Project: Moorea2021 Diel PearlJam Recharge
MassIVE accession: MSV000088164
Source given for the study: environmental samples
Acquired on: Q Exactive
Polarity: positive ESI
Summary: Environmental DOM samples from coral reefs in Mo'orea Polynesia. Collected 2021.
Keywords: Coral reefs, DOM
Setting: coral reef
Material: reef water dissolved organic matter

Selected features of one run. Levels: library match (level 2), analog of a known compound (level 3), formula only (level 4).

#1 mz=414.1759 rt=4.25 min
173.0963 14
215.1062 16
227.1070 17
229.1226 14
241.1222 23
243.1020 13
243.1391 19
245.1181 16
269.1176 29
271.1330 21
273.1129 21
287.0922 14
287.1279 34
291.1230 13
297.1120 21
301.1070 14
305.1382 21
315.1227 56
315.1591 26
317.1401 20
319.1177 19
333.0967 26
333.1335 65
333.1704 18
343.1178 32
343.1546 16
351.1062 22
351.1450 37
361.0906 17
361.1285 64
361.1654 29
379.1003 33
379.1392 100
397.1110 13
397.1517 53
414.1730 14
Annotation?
Ion C19H28NO9+, likely [M+NH4]+ of C19H24O9; structure open.
Assigned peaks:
414.1730 C19H28NO9+ precursor
379.1392 C19H23O8+ loss of H2O + NH3
361.1285 C19H21O7+ loss of 2 H2O + NH3
351.1450 C18H23O7+ loss of CH5NO2
343.1178 C19H19O6+ loss of H9NO3
333.1335 C18H21O6+ loss of CH7NO3
333.0967 C17H17O7+ loss of C2H11NO2
319.1177 C17H19O6+ loss of C2H9NO3
315.1227 C18H19O5+ loss of CH9NO4
305.1382 C17H21O5+ loss of C2H7NO4
301.1070 C17H17O5+ loss of C2H11NO4
297.1120 C18H17O4+ loss of CH11NO5
291.1230 C16H19O5+ loss of C3H9NO4
287.1279 C17H19O4+ loss of C2H9NO5
287.0922 C16H15O5+ loss of C3H13NO4
273.1129 C16H17O4+ loss of C3H11NO5
271.1330 C17H19O3+ loss of C2H9NO6
269.1176 C17H17O3+ loss of C2H11NO6
245.1181 C15H17O3+ loss of C4H11NO6
243.1391 C16H19O2+ loss of C3H9NO7
241.1222 C16H17O2+ loss of C3H11NO7
229.1226 C15H17O2+ loss of C4H11NO7
227.1070 C15H15O2+ loss of C4H13NO7
215.1062 C14H15O2+ loss of C5H13NO7
173.0963 C12H13O+

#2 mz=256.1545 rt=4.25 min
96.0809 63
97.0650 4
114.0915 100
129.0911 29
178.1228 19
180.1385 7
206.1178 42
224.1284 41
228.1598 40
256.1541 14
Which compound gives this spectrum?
Ion formula C13H22NO4+; adduct and structure open. Likely class: Fatty Acyls.
Assigned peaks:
256.1541 C13H22NO4+ precursor
228.1598 C12H22NO3+ loss of CO
224.1284 C12H18NO3+ loss of CH4O
206.1178 C12H16NO2+ loss of CH6O2
180.1385 C11H18NO+ loss of C2H4O3
178.1228 C11H16NO+ loss of C2H6O3
129.0911 C7H13O2+ loss of C6H9NO2
114.0915 C6H12NO+ loss of C7H10O3
97.0650 C6H9O+ loss of C7H13NO3
96.0809 C6H10N+ loss of C7H12O4

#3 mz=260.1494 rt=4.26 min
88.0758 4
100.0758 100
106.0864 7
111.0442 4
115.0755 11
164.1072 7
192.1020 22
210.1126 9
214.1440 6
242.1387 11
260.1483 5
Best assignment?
Ion C12H22NO5+, likely [M+H]+ of C12H21NO5; structure open.
Assigned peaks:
260.1483 C12H22NO5+ precursor
242.1387 C12H20NO4+ loss of H2O
214.1440 C11H20NO3+ loss of CH2O2
210.1126 C11H16NO3+ loss of CH6O2
192.1020 C11H14NO2+ loss of CH8O3
164.1072 C10H14NO+ loss of C2H8O4
115.0755 C6H11O2+ loss of C6H11NO3
111.0442 C6H7O2+ loss of C6H15NO3
106.0864 C4H12NO2+ loss of C8H10O3
100.0758 C5H10NO+ loss of C7H12O4
88.0758 C4H10NO+ loss of C8H12O4
Possible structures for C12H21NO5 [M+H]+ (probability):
O=C(O)CCCCCC(=O)NCCCCC(=O)O (in silico) 0.11
6-(5-carboxypentylamino)-6-oxohexanoic acid, O=C(O)CCCCCNC(=O)CCCCC(=O)O 0.04
CC(C)C(NC(=O)CCCCCC(=O)O)C(=O)O (in silico) 0.03
something else 0.82

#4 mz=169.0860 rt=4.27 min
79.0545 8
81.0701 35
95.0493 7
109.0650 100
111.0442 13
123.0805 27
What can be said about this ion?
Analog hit: Vanylglycol | COc1cc(C(O)CO)ccc1O | [M+H-H2O]+ | delta +2.0157 | +H2. That gives C9H13O3+. The formula is firmer than the structure.
Assigned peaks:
123.0805 C8H11O+ loss of CH2O2
111.0442 C6H7O2+ loss of C3H6O
109.0650 C7H9O+ loss of C2H4O2
95.0493 C6H7O+ loss of C3H6O2
81.0701 C6H9+ loss of C3H4O3
79.0545 C6H7+ loss of C3H6O3

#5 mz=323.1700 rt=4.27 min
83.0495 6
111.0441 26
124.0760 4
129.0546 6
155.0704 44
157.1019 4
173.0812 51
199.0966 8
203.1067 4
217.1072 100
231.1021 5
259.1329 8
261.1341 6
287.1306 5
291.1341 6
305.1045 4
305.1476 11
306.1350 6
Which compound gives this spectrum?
Ion formula C14H27O8+; adduct and structure open. Likely class: Fatty Acyls.
Assigned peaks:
261.1341 C12H21O6+ loss of C2H6O2
217.1072 C10H17O5+ loss of C4H10O3
203.1067 C13H15O2+ loss of CH12O6
173.0812 C8H13O4+ loss of C6H14O4
157.1019 C12H13+ loss of C2H14O8
155.0704 C8H11O3+ loss of C6H16O5
129.0546 C6H9O3+ loss of C8H18O5
111.0441 C6H7O2+
83.0495 C5H7O+

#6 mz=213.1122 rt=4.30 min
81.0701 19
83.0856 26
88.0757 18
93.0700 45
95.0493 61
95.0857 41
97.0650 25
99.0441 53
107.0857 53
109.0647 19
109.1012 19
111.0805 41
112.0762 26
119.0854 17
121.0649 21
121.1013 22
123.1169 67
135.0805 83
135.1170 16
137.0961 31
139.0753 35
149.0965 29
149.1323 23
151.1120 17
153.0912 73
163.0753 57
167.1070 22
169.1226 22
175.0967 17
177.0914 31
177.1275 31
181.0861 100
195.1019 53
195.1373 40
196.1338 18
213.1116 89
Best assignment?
Ion formula C11H17O4+; adduct and structure open.
Assigned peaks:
213.1116 C11H17O4+ precursor
195.1019 C11H15O3+ loss of H2O
181.0861 C10H13O3+ loss of CH4O
177.0914 C11H13O2+ loss of 2 H2O
175.0967 C8H15O4+ loss of C3H2
169.1226 C10H17O2+ loss of CO2
167.1070 C10H15O2+ loss of CH2O2
163.0753 C10H11O2+ loss of CH6O2
153.0912 C9H13O2+ loss of C2H4O2
151.1120 C10H15O+ loss of CH2O3
149.0965 C10H13O+ loss of CH2O2 + H2O
139.0753 C8H11O2+ loss of C3H6O2
137.0961 C9H13O+ loss of C2H4O3
135.1170 C10H15+ loss of CH2O4
135.0805 C9H11O+ loss of C2H6O3
123.1169 C9H15+ loss of C2H2O4
121.1013 C9H13+ loss of C2H4O4
121.0649 C8H9O+ loss of C3H8O3
119.0854 C9H11+ loss of C2H6O4
111.0805 C7H11O+ loss of C4H6O3
109.1012 C8H13+ loss of C3H4O4
109.0647 C7H9O+ loss of C4H8O3
107.0857 C8H11+ loss of C3H6O4
99.0441 C5H7O2+ loss of C6H10O2
97.0650 C6H9O+ loss of C5H8O3
95.0857 C7H11+ loss of C4H6O4
95.0493 C6H7O+ loss of C5H10O3
93.0700 C7H9+ loss of C4H8O4
83.0856 C6H11+ loss of C5H6O4
81.0701 C6H9+ loss of C5H8O4

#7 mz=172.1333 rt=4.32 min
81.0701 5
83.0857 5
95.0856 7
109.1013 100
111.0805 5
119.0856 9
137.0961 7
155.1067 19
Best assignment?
Ion formula C9H18NO2+; adduct and structure open.
Assigned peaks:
155.1067 C9H15O2+ loss of NH3
137.0961 C9H13O+ loss of H2O + NH3
119.0856 C9H11+ loss of 2 H2O + NH3
111.0805 C7H11O+ loss of C2H7NO
109.1013 C8H13+ loss of CH5NO2
95.0856 C7H11+ loss of C2H7NO2
83.0857 C6H11+ loss of C3H7NO2
81.0701 C6H9+ loss of C3H9NO2

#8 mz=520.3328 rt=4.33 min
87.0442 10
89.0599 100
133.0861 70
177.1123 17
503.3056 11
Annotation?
[M+NH4]+, C22H46O12, OCCOCCOCCOCCOCCOCCOCCOCCOCCOCCOCCO, undecaethylene glycol [level 2]. Compound class: Organic oxygen compounds > Organooxygen compounds.
Assigned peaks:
503.3056 C22H47O12+ loss of NH3
177.1123 C8H17O4+
133.0861 C6H13O3+
89.0599 C4H9O2+
87.0442 C4H7O2+
